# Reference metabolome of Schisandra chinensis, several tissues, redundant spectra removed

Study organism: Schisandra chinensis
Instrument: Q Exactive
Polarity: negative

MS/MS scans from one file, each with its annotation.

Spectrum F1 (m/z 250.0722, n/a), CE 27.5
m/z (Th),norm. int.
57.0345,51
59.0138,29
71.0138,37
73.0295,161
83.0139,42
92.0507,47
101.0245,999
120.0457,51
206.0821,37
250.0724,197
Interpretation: The ion is C12H12NO5-.
Peaks:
- m/z 57.0345 C3H5O-
- m/z 73.0295 C3H5O2-
- m/z 83.0139 C4H3O2-
- m/z 92.0507 C6H6N-
- m/z 101.0245 C4H5O3-
- m/z 120.0457 C7H6NO-
- m/z 250.0724 precursor

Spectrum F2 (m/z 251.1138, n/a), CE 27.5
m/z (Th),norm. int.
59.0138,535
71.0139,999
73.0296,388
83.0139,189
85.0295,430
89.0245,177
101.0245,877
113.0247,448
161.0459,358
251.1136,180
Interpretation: Level 3: related to the [M-H]- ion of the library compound, CCCCCOC1(CO)OCC(O)C(O)C1O, with +O -CH2 (+1.9793 Da). Ion C10H19O7-, neutral C10H20O7. The formula is firmer than the structure.
Peaks:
- m/z 59.0138 C2H3O2-
- m/z 71.0139 C3H3O2-
- m/z 73.0296 C3H5O2-
- m/z 83.0139 C4H3O2-
- m/z 85.0295 C4H5O2-
- m/z 89.0245 C3H5O3-
- m/z 101.0245 C4H5O3-
- m/z 113.0247 C5H5O3-
- m/z 161.0459 C6H9O5- (C4H10O2 lost)
- m/z 251.1136 precursor

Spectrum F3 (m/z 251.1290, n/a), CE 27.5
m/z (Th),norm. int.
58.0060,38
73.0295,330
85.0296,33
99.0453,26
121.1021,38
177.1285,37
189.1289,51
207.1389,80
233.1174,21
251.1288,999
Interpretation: Ion C14H19O4-, likely [M-H]- of C14H20O4; structure open.
Possible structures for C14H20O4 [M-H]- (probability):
- 0.20 CC1=C2COC(C)(O)C2C2OC(=O)C(C)C2CC1
- 0.09 CC(=CC1CC2CC1C1CC(O)C(O)C21)C(=O)O
- 0.05 CC1C(=O)OC2C1CCC1(C)C(O)CCC(=O)C21
- 0.66 other
Peaks:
- m/z 73.0295 C3H5O2-
- m/z 85.0296 C4H5O2-
- m/z 99.0453 C5H7O2-
- m/z 121.1021 C9H13-
- m/z 177.1285 C12H17O- (C2H2O3 lost)
- m/z 189.1289 C13H17O- (CH2O3 lost)
- m/z 207.1389 C13H19O2- (CO2 lost)
- m/z 251.1288 precursor

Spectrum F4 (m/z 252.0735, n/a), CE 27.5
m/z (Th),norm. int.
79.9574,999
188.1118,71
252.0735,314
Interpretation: Ion C9H18NO3S2-, likely [M-H]- of C9H19NO3S2; structure open.
Peaks:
- m/z 188.1118 C9H18NOS- (O2S lost)
- m/z 252.0735 precursor

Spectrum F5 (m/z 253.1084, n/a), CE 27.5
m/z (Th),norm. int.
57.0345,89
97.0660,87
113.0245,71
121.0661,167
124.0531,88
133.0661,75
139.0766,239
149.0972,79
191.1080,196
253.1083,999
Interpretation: Ion C13H17O5-, likely [M-H]- of C13H18O5; structure open.
Peaks:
- m/z 57.0345 C3H5O-
- m/z 97.0660 C6H9O-
- m/z 113.0245 C5H5O3-
- m/z 121.0661 C8H9O-
- m/z 124.0531 C7H8O2-•
- m/z 133.0661 C9H9O-
- m/z 139.0766 C8H11O2-
- m/z 149.0972 C10H13O-
- m/z 191.1080 C12H15O2- (CH2O3 lost)
- m/z 253.1083 precursor

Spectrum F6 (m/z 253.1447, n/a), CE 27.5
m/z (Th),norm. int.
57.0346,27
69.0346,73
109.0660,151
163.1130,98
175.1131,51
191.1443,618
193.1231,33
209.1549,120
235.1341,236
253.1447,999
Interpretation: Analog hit: 3-hydroxy-5,5,8a-trimethyl-3,4,4a,6,7,8-hexahydronaphthalene-2-carboxylic acid | CC1(C)CCCC2(C)C=C(C(=O)O)C(O)CC12 | [M-H]- | delta +15.9949 | +O. So [M-H]- of C14H22O4. The scaffold is a hypothesis.
Peaks:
- m/z 57.0346 C3H5O-
- m/z 69.0346 C4H5O-
- m/z 109.0660 C7H9O-
- m/z 163.1130 C11H15O- (C3H6O3 lost)
- m/z 175.1131 C12H15O- (C2H6O3 lost)
- m/z 191.1443 C13H19O- (CH2O3 lost)
- m/z 193.1231 C12H17O2- (C2H4O2 lost)
- m/z 209.1549 C13H21O2- (CO2 lost)
- m/z 235.1341 C14H19O3- (H2O lost)
- m/z 253.1447 precursor

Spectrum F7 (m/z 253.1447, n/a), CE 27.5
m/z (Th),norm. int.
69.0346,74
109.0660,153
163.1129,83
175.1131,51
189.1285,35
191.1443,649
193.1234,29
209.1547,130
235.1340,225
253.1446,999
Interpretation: Level 3: related to the [M-H]- ion of 3-hydroxy-5,5,8a-trimethyl-3,4,4a,6,7,8-hexahydronaphthalene-2-carboxylic acid, CC1(C)CCCC2(C)C=C(C(=O)O)C(O)CC12, with +O (+15.9949 Da). So [M-H]- of C14H22O4. The link is tentative.
Peaks:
- m/z 69.0346 C4H5O-
- m/z 109.0660 C7H9O-
- m/z 163.1129 C11H15O- (C3H6O3 lost)
- m/z 175.1131 C12H15O- (C2H6O3 lost)
- m/z 189.1285 C13H17O- (CH2O2 + H2O lost)
- m/z 191.1443 C13H19O- (CH2O3 lost)
- m/z 193.1234 C12H17O2- (C2H4O2 lost)
- m/z 209.1547 C13H21O2- (CO2 lost)
- m/z 253.1446 precursor

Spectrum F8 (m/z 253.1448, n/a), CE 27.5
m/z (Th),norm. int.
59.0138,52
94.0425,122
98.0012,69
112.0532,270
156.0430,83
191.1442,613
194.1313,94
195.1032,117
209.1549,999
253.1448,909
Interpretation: Ion C14H21O4-, likely [M-H]- of C14H22O4; structure open.
Peaks:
- m/z 59.0138 C2H3O2-
- m/z 94.0425 C6H6O-•
- m/z 191.1442 C13H19O- (CH2O3 lost)
- m/z 195.1032 C11H15O3- (C3H6O lost)
- m/z 209.1549 C13H21O2- (CO2 lost)
- m/z 253.1448 precursor

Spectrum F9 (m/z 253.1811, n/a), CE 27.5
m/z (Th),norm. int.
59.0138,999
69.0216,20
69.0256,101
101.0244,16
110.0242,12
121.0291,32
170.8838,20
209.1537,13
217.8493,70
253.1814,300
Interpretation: The ion is C15H25O3-.
Peaks:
- m/z 59.0138 C2H3O2-
- m/z 253.1814 precursor

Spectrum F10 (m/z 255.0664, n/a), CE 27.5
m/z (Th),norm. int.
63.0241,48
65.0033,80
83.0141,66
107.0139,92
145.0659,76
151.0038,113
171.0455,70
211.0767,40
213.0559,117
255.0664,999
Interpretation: [M-H]- of Pinocembrin (C15H12O4); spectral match. c1c(O)cc2c(c1O)C(=O)CC(c1ccccc1)O2.
Peaks:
- m/z 63.0241 C5H3-
- m/z 65.0033 C4HO-
- m/z 83.0141 C4H3O2-
- m/z 171.0455 C11H7O2- (C4H4O2 lost)
- m/z 211.0767 C14H11O2- (CO2 lost)
- m/z 213.0559 C13H9O3- (C2H2O lost)
- m/z 255.0664 precursor

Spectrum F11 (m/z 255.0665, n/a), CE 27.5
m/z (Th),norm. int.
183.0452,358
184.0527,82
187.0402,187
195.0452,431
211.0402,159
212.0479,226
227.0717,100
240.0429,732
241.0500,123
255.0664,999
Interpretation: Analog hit: alternariol monomethyl ether | COc1cc(O)c2c(=O)oc3cc(O)cc(C)c3c2c1 | [M-H]- | delta -15.9949 | -O. Ion C15H11O4-, neutral C15H12O4. The link is tentative.
Peaks:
- m/z 183.0452 C12H7O2- (C3H4O2 lost)
- m/z 184.0527 C12H8O2-•
- m/z 187.0402 C11H7O3- (C4H4O lost)
- m/z 195.0452 C13H7O2- (C2H4O2 lost)
- m/z 211.0402 C13H7O3- (C2H4O lost)
- m/z 212.0479 C13H8O3-•
- m/z 240.0429 C14H8O4-•
- m/z 255.0664 precursor

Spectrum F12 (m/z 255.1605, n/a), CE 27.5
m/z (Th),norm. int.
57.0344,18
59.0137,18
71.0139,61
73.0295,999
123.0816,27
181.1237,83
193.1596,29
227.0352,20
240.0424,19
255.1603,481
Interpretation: Ion C14H23O4-, likely [M-H]- of C14H24O4; structure open.
Peaks:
- m/z 71.0139 C3H3O2-
- m/z 73.0295 C3H5O2-
- m/z 181.1237 C11H17O2- (C3H6O2 lost)
- m/z 255.1603 precursor

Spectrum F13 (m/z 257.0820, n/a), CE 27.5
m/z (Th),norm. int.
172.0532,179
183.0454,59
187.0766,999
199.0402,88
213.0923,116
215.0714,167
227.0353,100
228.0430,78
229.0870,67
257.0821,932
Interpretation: Ion C15H13O4-, likely [M-H]- of C15H14O4; structure open.
Peaks:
- m/z 172.0532 C11H8O2-•
- m/z 183.0454 C12H7O2- (C3H6O2 lost)
- m/z 187.0766 C12H11O2- (C3H2O2 lost)
- m/z 199.0402 C12H7O3- (C3H6O lost)
- m/z 213.0923 C14H13O2- (CO2 lost)
- m/z 215.0714 C13H11O3- (C2H2O lost)
- m/z 227.0353 C13H7O4- (C2H6 lost)
- m/z 229.0870 C14H13O3- (CO lost)
- m/z 257.0821 precursor

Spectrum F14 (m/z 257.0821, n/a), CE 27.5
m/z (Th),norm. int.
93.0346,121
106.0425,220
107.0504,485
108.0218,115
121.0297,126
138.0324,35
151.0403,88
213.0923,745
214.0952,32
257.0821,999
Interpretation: Ion C15H13O4-, likely [M-H]- of C15H14O4; structure open.
Peaks:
- m/z 93.0346 C6H5O-
- m/z 106.0425 C7H6O-•
- m/z 107.0504 C7H7O-
- m/z 108.0218 C6H4O2-•
- m/z 121.0297 C7H5O2-
- m/z 151.0403 C8H7O3-
- m/z 213.0923 C14H13O2- (CO2 lost)
- m/z 257.0821 precursor

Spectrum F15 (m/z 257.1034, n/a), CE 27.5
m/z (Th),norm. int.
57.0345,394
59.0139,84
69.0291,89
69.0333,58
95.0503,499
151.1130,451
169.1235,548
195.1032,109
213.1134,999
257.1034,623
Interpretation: Ion C12H17O6-, likely [M-H]- of C12H18O6; structure open.
Peaks:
- m/z 57.0345 C3H5O-
- m/z 59.0139 C2H3O2-
- m/z 95.0503 C6H7O-
- m/z 151.1130 C10H15O-
- m/z 169.1235 C10H17O2- (C2O4 lost)
- m/z 195.1032 C11H15O3- (CH2O3 lost)
- m/z 213.1134 C11H17O4- (CO2 lost)
- m/z 257.1034 precursor

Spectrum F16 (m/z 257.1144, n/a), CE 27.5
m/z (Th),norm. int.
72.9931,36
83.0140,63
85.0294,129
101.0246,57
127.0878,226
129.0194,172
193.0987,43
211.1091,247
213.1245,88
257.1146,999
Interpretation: The ion is C11H17N2O5-.
Peaks:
- m/z 72.9931 C2HO3-
- m/z 83.0140 C4H3O2-
- m/z 85.0294 C4H5O2-
- m/z 101.0246 C4H5O3-
- m/z 127.0878 C6H11N2O-
- m/z 129.0194 C5H5O4-
- m/z 193.0987 C10H13N2O2- (CH2O2 + H2O lost)
- m/z 211.1091 C10H15N2O3- (CH2O2 lost)
- m/z 213.1245 C10H17N2O3- (CO2 lost)
- m/z 257.1146 precursor

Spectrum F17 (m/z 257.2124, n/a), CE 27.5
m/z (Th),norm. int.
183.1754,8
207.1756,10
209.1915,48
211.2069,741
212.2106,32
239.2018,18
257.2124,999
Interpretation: The ion is C15H29O3-.
Peaks:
- m/z 209.1915 C14H25O- (CH4O2 lost)
- m/z 211.2069 C14H27O- (CH2O2 lost)
- m/z 257.2124 precursor

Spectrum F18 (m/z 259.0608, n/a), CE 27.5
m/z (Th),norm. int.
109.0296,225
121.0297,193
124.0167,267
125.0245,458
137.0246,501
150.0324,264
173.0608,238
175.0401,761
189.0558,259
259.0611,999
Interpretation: Ion C14H11O5-, likely [M-H]- of C14H12O5; structure open.
Peaks:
- m/z 109.0296 C6H5O2-
- m/z 121.0297 C7H5O2-
- m/z 124.0167 C6H4O3-•
- m/z 125.0245 C6H5O3-
- m/z 137.0246 C7H5O3-
- m/z 150.0324 C8H6O3-•
- m/z 173.0608 C11H9O2- (C3H2O3 lost)
- m/z 175.0401 C10H7O3- (C4H4O2 lost)
- m/z 189.0558 C11H9O3- (C3H2O2 lost)
- m/z 259.0611 precursor

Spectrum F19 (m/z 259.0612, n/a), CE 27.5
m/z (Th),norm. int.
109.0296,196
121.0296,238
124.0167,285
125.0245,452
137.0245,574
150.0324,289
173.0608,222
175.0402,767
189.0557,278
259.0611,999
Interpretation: Ion C14H11O5-, likely [M-H]- of C14H12O5; structure open.
Peaks:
- m/z 109.0296 C6H5O2-
- m/z 121.0296 C7H5O2-
- m/z 124.0167 C6H4O3-•
- m/z 125.0245 C6H5O3-
- m/z 137.0245 C7H5O3-
- m/z 150.0324 C8H6O3-•
- m/z 173.0608 C11H9O2- (C3H2O3 lost)
- m/z 175.0402 C10H7O3- (C4H4O2 lost)
- m/z 189.0557 C11H9O3- (C3H2O2 lost)
- m/z 259.0611 precursor

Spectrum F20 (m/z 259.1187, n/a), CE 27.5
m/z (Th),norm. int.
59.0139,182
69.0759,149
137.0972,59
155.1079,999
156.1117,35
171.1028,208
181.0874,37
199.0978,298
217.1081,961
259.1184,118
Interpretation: The ion is C12H19O6-.
Peaks:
- m/z 59.0139 C2H3O2-
- m/z 137.0972 C9H13O-
- m/z 155.1079 C9H15O2-
- m/z 171.1028 C9H15O3- (C3H4O3 lost)
- m/z 199.0978 C10H15O4- (C2H4O2 lost)
- m/z 217.1081 C10H17O5- (C2H2O lost)
- m/z 259.1184 precursor

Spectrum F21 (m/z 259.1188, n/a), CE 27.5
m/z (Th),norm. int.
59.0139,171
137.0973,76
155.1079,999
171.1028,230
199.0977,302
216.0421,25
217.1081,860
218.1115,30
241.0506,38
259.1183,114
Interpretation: The ion is C12H19O6-.
Peaks:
- m/z 59.0139 C2H3O2-
- m/z 137.0973 C9H13O-
- m/z 155.1079 C9H15O2-
- m/z 171.1028 C9H15O3- (C3H4O3 lost)
- m/z 199.0977 C10H15O4- (C2H4O2 lost)
- m/z 217.1081 C10H17O5- (C2H2O lost)
- m/z 259.1183 precursor

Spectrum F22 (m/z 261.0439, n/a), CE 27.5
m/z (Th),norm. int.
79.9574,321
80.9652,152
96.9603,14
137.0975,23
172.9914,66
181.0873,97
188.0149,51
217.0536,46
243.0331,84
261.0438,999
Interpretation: Ion C10H13O6S-, likely [M-H]- of C10H14O6S; structure open.
Peaks:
- m/z 80.9652 HO3S-
- m/z 96.9603 HO4S-
- m/z 137.0975 C9H13O-
- m/z 172.9914 C6H5O4S- (C4H8O2 lost)
- m/z 181.0873 C10H13O3- (SO3 lost)
- m/z 188.0149 C7H8O4S-•
- m/z 217.0536 C9H13O4S- (CO2 lost)
- m/z 243.0331 C10H11O5S- (H2O lost)
- m/z 261.0438 precursor

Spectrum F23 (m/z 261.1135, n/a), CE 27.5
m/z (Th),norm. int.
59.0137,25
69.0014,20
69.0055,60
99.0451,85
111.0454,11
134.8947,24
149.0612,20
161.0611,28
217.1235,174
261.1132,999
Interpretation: Ion C15H17O4-, likely [M-H]- of C15H18O4; structure open.
Possible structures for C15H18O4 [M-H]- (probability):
- 0.38 Helenalin, C=C1C(=O)OC2CC(C)C3C=CC(=O)C3(C)C(O)C12
- 0.04 CC(=CC(=O)CC(C)c1ccc(C(=O)O)cc1)CO
- 0.04 Psilostachyin B, C=C1C(=O)OC2C1CCC(C)=C1CCC(=O)OC12C
- 0.54 other
Peaks:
- m/z 59.0137 C2H3O2-
- m/z 99.0451 C5H7O2-
- m/z 111.0454 C6H7O2-
- m/z 149.0612 C9H9O2-
- m/z 161.0611 C10H9O2-
- m/z 217.1235 C14H17O2- (CO2 lost)
- m/z 261.1132 precursor

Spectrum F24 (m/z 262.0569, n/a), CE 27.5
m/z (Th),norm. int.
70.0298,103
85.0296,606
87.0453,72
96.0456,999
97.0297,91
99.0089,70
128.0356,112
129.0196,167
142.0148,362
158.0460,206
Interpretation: Ion C9H12NO8-, likely [M-H]- of C9H13NO8; structure open.
Possible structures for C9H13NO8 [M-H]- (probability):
- 0.27 Ascorbalamic acid, O=C(O)C1CC(O)(C2(O)OCC(O)C2O)C(=O)N1
- 0.05 O=C1NC(=O)C(C2OC(CO)C(O)C(O)C2O)O1
- 0.68 other
Peaks:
- m/z 70.0298 C3H4NO-
- m/z 85.0296 C4H5O2-
- m/z 87.0453 C4H7O2-
- m/z 96.0456 C5H6NO-
- m/z 97.0297 C5H5O2-
- m/z 99.0089 C4H3O3-
- m/z 128.0356 C5H6NO3-
- m/z 129.0196 C5H5O4-
- m/z 142.0148 C5H4NO4-
- m/z 158.0460 C6H8NO4-

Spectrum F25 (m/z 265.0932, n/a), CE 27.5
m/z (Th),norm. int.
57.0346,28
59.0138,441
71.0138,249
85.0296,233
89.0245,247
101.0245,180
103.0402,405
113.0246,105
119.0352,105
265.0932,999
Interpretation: Ion C10H17O8-, likely [M-H]- of C10H18O8; structure open. Likely class: Organooxygen compounds.
Possible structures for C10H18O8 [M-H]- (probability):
- 0.23 CC(C)(OC1OC(CO)C(O)C(O)C1O)C(=O)O
- 0.77 other
Peaks:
- m/z 57.0346 C3H5O-
- m/z 59.0138 C2H3O2-
- m/z 71.0138 C3H3O2-
- m/z 85.0296 C4H5O2-
- m/z 89.0245 C3H5O3-
- m/z 101.0245 C4H5O3-
- m/z 103.0402 C4H7O3-
- m/z 113.0246 C5H5O3-
- m/z 119.0352 C4H7O4-
- m/z 265.0932 precursor

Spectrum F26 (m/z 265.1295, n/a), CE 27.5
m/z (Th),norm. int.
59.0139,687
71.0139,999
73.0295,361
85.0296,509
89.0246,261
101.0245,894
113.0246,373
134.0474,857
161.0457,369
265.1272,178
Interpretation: Ion C11H21O7-, likely [M-H]- of C11H22O7; structure open.
Peaks:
- m/z 59.0139 C2H3O2-
- m/z 71.0139 C3H3O2-
- m/z 73.0295 C3H5O2-
- m/z 85.0296 C4H5O2-
- m/z 89.0246 C3H5O3-
- m/z 101.0245 C4H5O3-
- m/z 113.0246 C5H5O3-
- m/z 161.0457 C6H9O5-
- m/z 265.1272 precursor

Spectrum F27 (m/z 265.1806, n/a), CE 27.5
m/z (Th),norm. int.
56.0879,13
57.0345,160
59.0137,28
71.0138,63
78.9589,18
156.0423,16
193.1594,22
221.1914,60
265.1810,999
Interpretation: Ion C16H25O3-, likely [M-H]- of C16H26O3; structure open.
Peaks:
- m/z 57.0345 C3H5O-
- m/z 59.0137 C2H3O2-
- m/z 71.0138 C3H3O2-
- m/z 193.1594 C13H21O- (C3H4O2 lost)
- m/z 221.1914 C15H25O- (CO2 lost)
- m/z 265.1810 precursor

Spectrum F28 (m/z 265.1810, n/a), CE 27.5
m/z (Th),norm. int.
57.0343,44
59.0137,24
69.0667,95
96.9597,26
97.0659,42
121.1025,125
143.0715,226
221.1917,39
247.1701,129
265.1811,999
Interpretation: The ion is C16H25O3-. Likely class: Fatty Acyls.
Peaks:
- m/z 57.0343 C3H5O-
- m/z 59.0137 C2H3O2-
- m/z 97.0659 C6H9O-
- m/z 121.1025 C9H13-
- m/z 143.0715 C7H11O3-
- m/z 221.1917 C15H25O- (CO2 lost)
- m/z 247.1701 C16H23O2- (H2O lost)
- m/z 265.1811 precursor

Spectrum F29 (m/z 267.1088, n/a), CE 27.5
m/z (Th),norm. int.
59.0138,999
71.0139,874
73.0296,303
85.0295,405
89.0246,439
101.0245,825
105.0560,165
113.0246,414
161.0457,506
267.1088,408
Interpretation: The ion is C10H19O8-.
Peaks:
- m/z 59.0138 C2H3O2-
- m/z 71.0139 C3H3O2-
- m/z 73.0296 C3H5O2-
- m/z 85.0295 C4H5O2-
- m/z 89.0246 C3H5O3-
- m/z 101.0245 C4H5O3-
- m/z 105.0560 C4H9O3-
- m/z 113.0246 C5H5O3-
- m/z 161.0457 C6H9O5-
- m/z 267.1088 precursor

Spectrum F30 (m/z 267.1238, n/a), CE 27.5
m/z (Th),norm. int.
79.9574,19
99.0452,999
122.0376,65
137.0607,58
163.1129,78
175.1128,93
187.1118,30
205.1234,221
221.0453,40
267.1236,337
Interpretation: Ion C14H19O5-, likely [M-H]- of C14H20O5; structure open.
Possible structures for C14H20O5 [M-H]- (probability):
- 0.17 CC(C)=CC(=O)OC1CCOC1OC(=O)C=C(C)C
- 0.05 CC(C)=CC(=O)OC1COCC1OC(=O)C=C(C)C
- 0.78 other
Peaks:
- m/z 99.0452 C5H7O2-
- m/z 137.0607 C8H9O2-
- m/z 163.1129 C11H15O-
- m/z 175.1128 C12H15O- (C2H4O4 lost)
- m/z 205.1234 C13H17O2- (CH2O3 lost)
- m/z 267.1236 precursor

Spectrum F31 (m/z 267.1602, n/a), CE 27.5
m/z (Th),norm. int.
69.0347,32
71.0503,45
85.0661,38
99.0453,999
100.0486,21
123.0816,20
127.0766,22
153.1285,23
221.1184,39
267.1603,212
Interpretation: The ion is C15H23O4-.
Peaks:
- m/z 71.0503 C4H7O-
- m/z 99.0453 C5H7O2-
- m/z 267.1603 precursor

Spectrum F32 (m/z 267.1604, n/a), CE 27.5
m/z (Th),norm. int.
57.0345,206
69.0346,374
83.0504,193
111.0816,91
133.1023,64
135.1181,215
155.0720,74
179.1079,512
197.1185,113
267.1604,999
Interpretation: The ion is C15H23O4-.
Peaks:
- m/z 57.0345 C3H5O-
- m/z 69.0346 C4H5O-
- m/z 83.0504 C5H7O-
- m/z 111.0816 C7H11O-
- m/z 133.1023 C10H13-
- m/z 135.1181 C10H15-
- m/z 155.0720 C8H11O3-
- m/z 179.1079 C11H15O2- (C4H8O2 lost)
- m/z 197.1185 C11H17O3- (C4H6O lost)
- m/z 267.1604 precursor

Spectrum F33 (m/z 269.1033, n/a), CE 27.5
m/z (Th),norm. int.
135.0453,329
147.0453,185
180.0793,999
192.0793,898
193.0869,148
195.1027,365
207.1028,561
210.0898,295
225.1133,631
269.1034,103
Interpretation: Ion C13H17O6-, likely [M-H]- of C13H18O6; structure open.
Peaks:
- m/z 135.0453 C8H7O2-
- m/z 147.0453 C9H7O2-
- m/z 180.0793 C10H12O3-•
- m/z 192.0793 C11H12O3-•
- m/z 193.0869 C11H13O3- (C2H4O3 lost)
- m/z 195.1027 C11H15O3- (C2H2O3 lost)
- m/z 207.1028 C12H15O3- (CH2O3 lost)
- m/z 210.0898 C11H14O4-•
- m/z 225.1133 C12H17O4- (CO2 lost)
- m/z 269.1034 precursor

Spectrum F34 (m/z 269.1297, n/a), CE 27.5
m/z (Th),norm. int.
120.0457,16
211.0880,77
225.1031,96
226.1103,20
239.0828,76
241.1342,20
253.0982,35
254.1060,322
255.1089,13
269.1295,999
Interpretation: Ion C16H17N2O2-, likely [M-H]- of C16H18N2O2; structure open.
Peaks:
- m/z 120.0457 C7H6NO-
- m/z 211.0880 C13H11N2O- (C3H6O lost)
- m/z 225.1031 C14H13N2O- (C2H4O lost)
- m/z 239.0828 C14H11N2O2- (C2H6 lost)
- m/z 241.1342 C15H17N2O- (CO lost)
- m/z 253.0982 C15H13N2O2- (CH4 lost)
- m/z 254.1060 C15H14N2O2-•
- m/z 269.1295 precursor

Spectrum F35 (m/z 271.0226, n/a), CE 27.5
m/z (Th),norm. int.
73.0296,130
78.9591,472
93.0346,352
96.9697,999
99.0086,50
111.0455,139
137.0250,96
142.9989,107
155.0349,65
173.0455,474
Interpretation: The ion is C7H12O9P-.
Peaks:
- m/z 73.0296 C3H5O2-
- m/z 78.9591 O3P-
- m/z 93.0346 C6H5O-
- m/z 96.9697 H2O4P-
- m/z 99.0086 C4H3O3-
- m/z 111.0455 C6H7O2-
- m/z 137.0250 C7H5O3-
- m/z 142.9989 C5H3O5-
- m/z 173.0455 C7H9O5- (H3PO4 lost)

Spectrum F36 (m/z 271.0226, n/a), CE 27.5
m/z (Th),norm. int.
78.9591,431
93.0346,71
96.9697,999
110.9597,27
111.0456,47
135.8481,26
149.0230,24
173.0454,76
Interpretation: Ion C7H12O9P-, likely [M-H]- of C7H13O9P; structure open.
Possible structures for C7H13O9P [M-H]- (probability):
- 0.21 O=C(O)C1(O)CC(O)C(O)C(OP(=O)(O)O)C1
- 0.79 other
Peaks:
- m/z 78.9591 O3P-
- m/z 93.0346 C6H5O-
- m/z 96.9697 H2O4P-
- m/z 111.0456 C6H7O2-
- m/z 173.0454 C7H9O5- (H3PO4 lost)

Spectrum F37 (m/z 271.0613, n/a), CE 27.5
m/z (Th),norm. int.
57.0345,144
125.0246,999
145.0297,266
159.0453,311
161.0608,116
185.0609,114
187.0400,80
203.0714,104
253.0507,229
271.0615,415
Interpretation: The ion is C15H11O5-.
Peaks:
- m/z 57.0345 C3H5O-
- m/z 125.0246 C6H5O3-
- m/z 145.0297 C9H5O2-
- m/z 159.0453 C10H7O2-
- m/z 185.0609 C12H9O2- (C3H2O3 lost)
- m/z 187.0400 C11H7O3- (C4H4O2 lost)
- m/z 253.0507 C15H9O4- (H2O lost)
- m/z 271.0615 precursor

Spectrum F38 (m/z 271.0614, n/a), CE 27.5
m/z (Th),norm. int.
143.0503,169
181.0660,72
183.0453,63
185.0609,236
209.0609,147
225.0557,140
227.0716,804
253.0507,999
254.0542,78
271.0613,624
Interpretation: C15H12O5, seen as [M-H]-. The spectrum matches Thunberginol c, O=C1OC(c2ccc(O)cc2)Cc2cc(O)cc(O)c21 (MSI level 2). Isomers are not excluded.
Peaks:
- m/z 143.0503 C10H7O-
- m/z 181.0660 C13H9O- (C2H2O4 lost)
- m/z 183.0453 C12H7O2- (C3H4O3 lost)
- m/z 185.0609 C12H9O2- (C3H2O3 lost)
- m/z 209.0609 C14H9O2- (CH2O3 lost)
- m/z 225.0557 C14H9O3- (CH2O2 lost)
- m/z 227.0716 C14H11O3- (CO2 lost)
- m/z 253.0507 C15H9O4- (H2O lost)
- m/z 271.0613 precursor
